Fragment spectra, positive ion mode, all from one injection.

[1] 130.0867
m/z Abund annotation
56.0505 16.3 C3H6N+
67.0550 7.9 C5H7+
68.9981 6.3 C3HO2+
69.0377 5.4
70.0014 11.9
70.0658 6.8 C4H8N+
74.0244 12.5 C2H4NO2+
78.9979 5.4
84.0452 60.8 C4H6NO+
84.0816 100.0 C5H10N+
85.0290 27.4 C4H5O2+
97.0083 48.8
120.0239 10.2
130.0865 27.7 C6H12NO2+ precursor
Assignment: Composition C6H12NO2+; not identified further. Elutes at 1.3 min.
Ranked candidates for C6H11NO2 [M+H]+: 2-iminohexanoic acid, CCCCC(=N)C(=O)O, p=0.07; 2-imino-3-methylpentanoic acid, CCC(C)C(=N)C(=O)O, p=0.04; something else, p=0.89

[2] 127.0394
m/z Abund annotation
53.0396 16.5 C4H5+
55.0188 27.4 C3H3O+
57.0344 5.0 C3H5O+
69.0343 7.7 C4H5O+
71.0501 17.4 C4H7O+
75.9227 2.0
81.0341 11.5 C5H5O+
81.0705 4.4
99.0447 8.2 C5H7O2+
109.0228 2.7
109.0290 11.8 C6H5O2+
127.0395 100.0 C6H7O3+ precursor
Assignment: Composition C6H7O3+; not identified further. Class: Pyrans. Elutes at 1.2 min.

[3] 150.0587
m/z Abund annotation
56.0504 100.0 C3H6N+
59.0550 1.1
61.0116 41.6 C2H5S+
74.0244 3.3 C2H4NO2+
74.0610 4.5 C3H8NO+
85.0293 2.4 C4H5O2+
86.0608 28.9
87.0271 5.0 C4H7S+
102.0557 11.8 C4H8NO2+
104.0535 44.8 C4H10NS+
108.1094 1.1
133.0321 28.1 C5H9O2S+
145.0847 1.4
150.0590 5.7 C5H12NO2S+ precursor
Assignment: Level 2: Methionine | C5H11NO2S | [M+H]+ | CSCCC(N)C(=O)O. Compound class: Organic acids and derivatives / Carboxylic acids and derivatives. Elutes at 1.3 min.

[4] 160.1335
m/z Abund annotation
55.0552 9.1 C4H7+
56.0504 5.3 C3H6N+
58.0661 17.0 C3H8N+
59.0501 4.7 C3H7O+
59.0739 11.3
60.0453 3.4 C2H6NO+
60.0817 60.6 C3H10N+
74.0608 4.8 C3H8NO+
86.0608 6.9 C4H8NO+
88.0401 3.4 C3H6NO2+
101.0604 13.4 C5H9O2+
114.0555 4.3
132.0659 12.2
160.1336 100.0 C8H18NO2+ precursor
Assignment: Composition C8H18NO2+; not identified further. Elutes at 1.3 min.

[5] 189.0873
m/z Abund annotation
56.0504 65.8 C3H6N+
58.0661 19.5 C3H8N+
70.0659 4.7 C4H8N+
74.0609 4.3 C3H8NO+
84.0453 2.8
84.0817 3.9
102.0556 100.0 C4H8NO2+
114.0556 3.8
126.0919 3.2
130.0504 5.6 C5H8NO3+
142.9827 2.6
143.0822 4.9 C6H11N2O2+
145.0976 2.1
189.0874 18.8 C7H13N2O4+ precursor
Assignment: Composition C7H13N2O4+; not identified further. Class: Carboxylic acids and derivatives. Possibly formed in the source. Elutes at 1.3 min.

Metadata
Organism: Mus musculus domesticus
Instrument: Q Exactive
Study design: Mouse serum was profiled by metabolomics to see effects of prebiotic feeding for 3 weeks or a 3-day antibiotic treatment.
This injection: material: serum
Study: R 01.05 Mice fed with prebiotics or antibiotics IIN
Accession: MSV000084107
